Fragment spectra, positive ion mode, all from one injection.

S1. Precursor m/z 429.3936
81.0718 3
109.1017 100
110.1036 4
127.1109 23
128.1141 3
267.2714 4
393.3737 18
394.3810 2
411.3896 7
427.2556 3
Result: C26H53O4+; most likely C26H52O4 as [M+H]+. No structure assigned. Likely class: Fatty Acyls. Retention 499 s.
Fragment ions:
109.1017 C8H13+
127.1109 C8H15O+
393.3737 C26H49O2+ (2 H2O lost)

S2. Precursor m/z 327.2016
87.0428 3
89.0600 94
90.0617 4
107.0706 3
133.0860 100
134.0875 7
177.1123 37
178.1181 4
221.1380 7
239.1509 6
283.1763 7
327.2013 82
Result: The ion is C14H31O8+. Likely class: Organooxygen compounds. Retention 134 s.
Fragment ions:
89.0600 C4H9O2+
177.1123 C8H17O4+
221.1380 C10H21O5+
283.1763 C12H27O7+ (C2H4O lost)
327.2013 precursor

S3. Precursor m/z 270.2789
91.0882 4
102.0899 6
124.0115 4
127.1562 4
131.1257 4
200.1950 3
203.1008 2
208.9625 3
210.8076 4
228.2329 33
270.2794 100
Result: The ion is C17H36NO+. Retention 434 s.
Fragment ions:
228.2329 C14H30NO+ (C3H6 lost)
270.2794 precursor
Ranked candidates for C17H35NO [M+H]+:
16% Capsi-amide, CC(=O)NCCCCCCCCCCCCC(C)C
15% N-(propan-2-yl)tetradecanamide, CCCCCCCCCCCCCC(=O)NC(C)C
6% 12-methyl-N-propan-2-yltridecanamide, CC(C)CCCCCCCCCCC(=O)NC(C)C
63% not listed

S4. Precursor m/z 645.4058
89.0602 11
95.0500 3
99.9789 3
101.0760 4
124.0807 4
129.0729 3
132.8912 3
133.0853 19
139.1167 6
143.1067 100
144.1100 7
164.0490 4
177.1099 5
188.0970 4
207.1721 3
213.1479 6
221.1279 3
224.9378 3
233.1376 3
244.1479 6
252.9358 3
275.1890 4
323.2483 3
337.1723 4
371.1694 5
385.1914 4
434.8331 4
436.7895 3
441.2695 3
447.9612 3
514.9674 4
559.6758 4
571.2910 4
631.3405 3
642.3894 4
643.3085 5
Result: The ion is C30H61O14+. Retention 260 s.
Fragment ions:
89.0602 C4H9O2+
143.1067 C8H15O2+
213.1479 C12H21O3+

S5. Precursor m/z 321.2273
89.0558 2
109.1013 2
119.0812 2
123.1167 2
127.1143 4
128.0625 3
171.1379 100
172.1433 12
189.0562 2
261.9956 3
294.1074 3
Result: C16H33O6+; most likely C16H32O6 as [M+H]+. No structure assigned. Likely class: Fatty Acyls. Retention 284 s.
Fragment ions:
171.1379 C10H19O2+
Ranked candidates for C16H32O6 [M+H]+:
32% 2-[2-[2-(2-hydroxyethoxy)ethoxy]ethoxy]ethyl octanoate, CCCCCCCC(=O)OCCOCCOCCOCCO
68% not listed

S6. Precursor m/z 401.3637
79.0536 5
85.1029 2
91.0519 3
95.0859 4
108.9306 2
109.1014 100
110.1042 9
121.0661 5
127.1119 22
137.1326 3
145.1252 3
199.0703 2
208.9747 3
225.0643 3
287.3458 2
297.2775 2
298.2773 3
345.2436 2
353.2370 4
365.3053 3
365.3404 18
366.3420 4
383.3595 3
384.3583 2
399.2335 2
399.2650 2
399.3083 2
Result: C24H49O4+; most likely C24H48O4 as [M+H]+. No structure assigned. Likely class: Fatty Acyls. Retention 466 s.
Fragment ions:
79.0536 C6H7+
109.1014 C8H13+
127.1119 C8H15O+
365.3404 C24H45O2+ (2 H2O lost)

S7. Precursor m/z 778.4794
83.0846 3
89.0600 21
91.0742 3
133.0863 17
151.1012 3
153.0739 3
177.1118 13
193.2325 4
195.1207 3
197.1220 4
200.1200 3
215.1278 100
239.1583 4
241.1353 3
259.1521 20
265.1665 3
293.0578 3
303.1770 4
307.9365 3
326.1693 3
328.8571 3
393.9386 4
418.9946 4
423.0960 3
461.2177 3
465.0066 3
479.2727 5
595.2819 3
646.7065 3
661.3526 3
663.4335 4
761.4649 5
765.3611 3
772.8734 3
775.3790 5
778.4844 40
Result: C35H72NO17+; most likely C35H68O17 as [M+NH4]+. No structure assigned. Retention 237 s.
Fragment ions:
89.0600 C4H9O2+
177.1118 C8H17O4+
215.1278 C11H19O4+
259.1521 C13H23O5+
663.4335 C34H63O12+
778.4844 precursor
Ranked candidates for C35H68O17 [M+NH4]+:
22% O=C(O)CCCCCCCC(=O)OCCOCCOCCOCCOCCOCCOCCOCCOCCOCCOCCOCCOCCO (in silico)
78% not listed

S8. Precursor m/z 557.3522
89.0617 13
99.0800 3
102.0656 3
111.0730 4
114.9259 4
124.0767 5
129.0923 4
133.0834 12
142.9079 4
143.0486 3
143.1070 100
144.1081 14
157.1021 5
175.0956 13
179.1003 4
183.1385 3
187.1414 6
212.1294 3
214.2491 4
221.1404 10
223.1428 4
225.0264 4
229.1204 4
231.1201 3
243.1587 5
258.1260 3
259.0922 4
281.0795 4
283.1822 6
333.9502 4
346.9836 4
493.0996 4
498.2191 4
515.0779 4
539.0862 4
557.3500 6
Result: The ion is C26H53O12+. Retention 257 s.
Fragment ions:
143.1070 C8H15O2+
175.0956 C8H15O4+
229.1204 C15H17O2+
243.1587 C13H23O4+
557.3500 precursor

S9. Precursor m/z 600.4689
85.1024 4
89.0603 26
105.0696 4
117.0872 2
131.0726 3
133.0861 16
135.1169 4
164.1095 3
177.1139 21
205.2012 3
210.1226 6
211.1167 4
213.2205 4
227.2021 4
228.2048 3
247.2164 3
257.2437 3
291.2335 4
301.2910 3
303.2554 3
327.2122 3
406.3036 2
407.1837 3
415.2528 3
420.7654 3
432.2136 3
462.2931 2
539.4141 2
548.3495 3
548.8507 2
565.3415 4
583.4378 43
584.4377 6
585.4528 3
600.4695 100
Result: The ion is C30H66NO10+. Retention 389 s.
Fragment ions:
89.0603 C4H9O2+
105.0696 C8H9+
135.1169 C10H15+
177.1139 C11H15NO+•
211.1167 C8H19O6+
213.2205 C14H29O+
415.2528 C18H39O10+
539.4141 C28H59O9+ (C2H7NO lost)
583.4378 C30H63O10+ (NH3 lost)
584.4377 C29H62NO10+ (CH4 lost)
600.4695 precursor

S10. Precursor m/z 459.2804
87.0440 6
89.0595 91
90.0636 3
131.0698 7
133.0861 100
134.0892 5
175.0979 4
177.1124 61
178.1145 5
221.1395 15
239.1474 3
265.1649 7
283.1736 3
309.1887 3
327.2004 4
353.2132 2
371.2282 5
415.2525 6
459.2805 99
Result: Neutral formula C20H42O11 ([M+H]+); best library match decaethylene glycol, SMILES OCCOCCOCCOCCOCCOCCOCCOCCOCCOCCO. Isomers are not excluded. (Organic oxygen compounds / Organooxygen compounds). Retention 159 s.
Fragment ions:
87.0440 C4H7O2+
89.0595 C4H9O2+
131.0698 C6H11O3+
177.1124 C8H17O4+
239.1474 C10H23O6+
265.1649 C12H25O6+
283.1736 C12H27O7+
309.1887 C14H29O7+
327.2004 C14H31O8+
371.2282 C16H35O9+ (C4H8O2 lost)
415.2525 C18H39O10+ (C2H4O lost)
459.2805 precursor

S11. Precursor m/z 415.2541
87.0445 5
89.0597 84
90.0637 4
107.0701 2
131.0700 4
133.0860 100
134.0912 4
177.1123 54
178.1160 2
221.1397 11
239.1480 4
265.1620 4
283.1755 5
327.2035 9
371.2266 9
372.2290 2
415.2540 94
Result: Neutral formula C18H38O10 ([M+H]+); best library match Nonaethylene glycol, SMILES C(COCCOCCOCCOCCO)OCCOCCOCCOCCO. (Organic oxygen compounds > Organooxygen compounds). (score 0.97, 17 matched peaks). Retention 152 s.
Fragment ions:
87.0445 C4H7O2+
89.0597 C4H9O2+
107.0701 C4H11O3+
131.0700 C6H11O3+
177.1123 C8H17O4+
239.1480 C10H23O6+
283.1755 C12H27O7+
371.2266 C16H35O9+ (C2H4O lost)
415.2540 precursor

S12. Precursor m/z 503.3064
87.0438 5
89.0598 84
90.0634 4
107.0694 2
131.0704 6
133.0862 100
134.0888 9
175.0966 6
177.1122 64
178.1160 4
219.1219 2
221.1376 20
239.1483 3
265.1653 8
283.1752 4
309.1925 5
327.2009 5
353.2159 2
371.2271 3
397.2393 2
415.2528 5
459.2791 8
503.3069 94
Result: Neutral formula C22H46O12 ([M+H]+); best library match undecaethylene glycol, SMILES OCCOCCOCCOCCOCCOCCOCCOCCOCCOCCOCCO. Belongs to Organooxygen compounds. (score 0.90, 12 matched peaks). Retention 163 s.
Fragment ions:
87.0438 C4H7O2+
89.0598 C4H9O2+
107.0694 C4H11O3+
131.0704 C6H11O3+
175.0966 C8H15O4+
177.1122 C8H17O4+
221.1376 C10H21O5+
239.1483 C10H23O6+
265.1653 C12H25O6+
283.1752 C12H27O7+
327.2009 C14H31O8+
503.3069 precursor

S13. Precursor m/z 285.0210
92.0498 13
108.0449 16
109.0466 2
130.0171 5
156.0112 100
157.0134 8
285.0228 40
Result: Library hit: Sulfachloropyridazine; C10H9ClN4O2S; [M+H]+; Nc1ccc(S(=O)(=O)Nc2ccc(Cl)nn2)cc1. The spectrum does not separate it from Sulfaclozine (Nc1ccc(S(=O)(=O)Nc2cncc(Cl)n2)cc1). (Benzenoids > Benzene and substituted derivatives). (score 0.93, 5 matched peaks). Retention 161 s.
Fragment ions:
92.0498 C6H6N+
108.0449 C6H6NO+
130.0171 C4H5ClN3+
156.0112 C6H6NO2S+
285.0228 precursor

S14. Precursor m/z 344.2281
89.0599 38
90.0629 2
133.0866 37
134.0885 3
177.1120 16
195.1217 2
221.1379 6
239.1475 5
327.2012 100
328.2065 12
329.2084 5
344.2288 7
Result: [M+NH4]+ of C14H30O8: heptaethylene glycol, OCCOCCOCCOCCOCCOCCOCCO. Likely class: Organooxygen compounds. Retention 136 s.
Fragment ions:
89.0599 C4H9O2+
177.1120 C8H17O4+
239.1475 C10H23O6+
327.2012 C14H31O8+ (NH3 lost)
344.2288 precursor
Ranked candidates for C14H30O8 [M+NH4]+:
97% heptaethylene glycol, OCCOCCOCCOCCOCCOCCOCCO
3% not listed

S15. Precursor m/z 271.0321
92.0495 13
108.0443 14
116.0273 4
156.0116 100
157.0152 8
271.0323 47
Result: Putatively sulfamethizole (C9H10N4O2S2, [M+H]+): Cc1nnc(NS(=O)(=O)c2ccc(N)cc2)s1 Stereochemistry is not determined. Compound class: Benzene and substituted derivatives. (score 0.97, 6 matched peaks). Retention 144 s.
Fragment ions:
92.0495 C6H6N+
108.0443 C6H6NO+
116.0273 C3H6N3S+
156.0116 C6H6NO2S+
271.0323 precursor

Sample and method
Sample origin: Homo sapiens
Acquired on: maXis
Study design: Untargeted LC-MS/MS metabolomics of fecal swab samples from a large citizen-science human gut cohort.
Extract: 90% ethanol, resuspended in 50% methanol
Material: feces
Title: AmericanGut3K dataset
Tags: Fecal
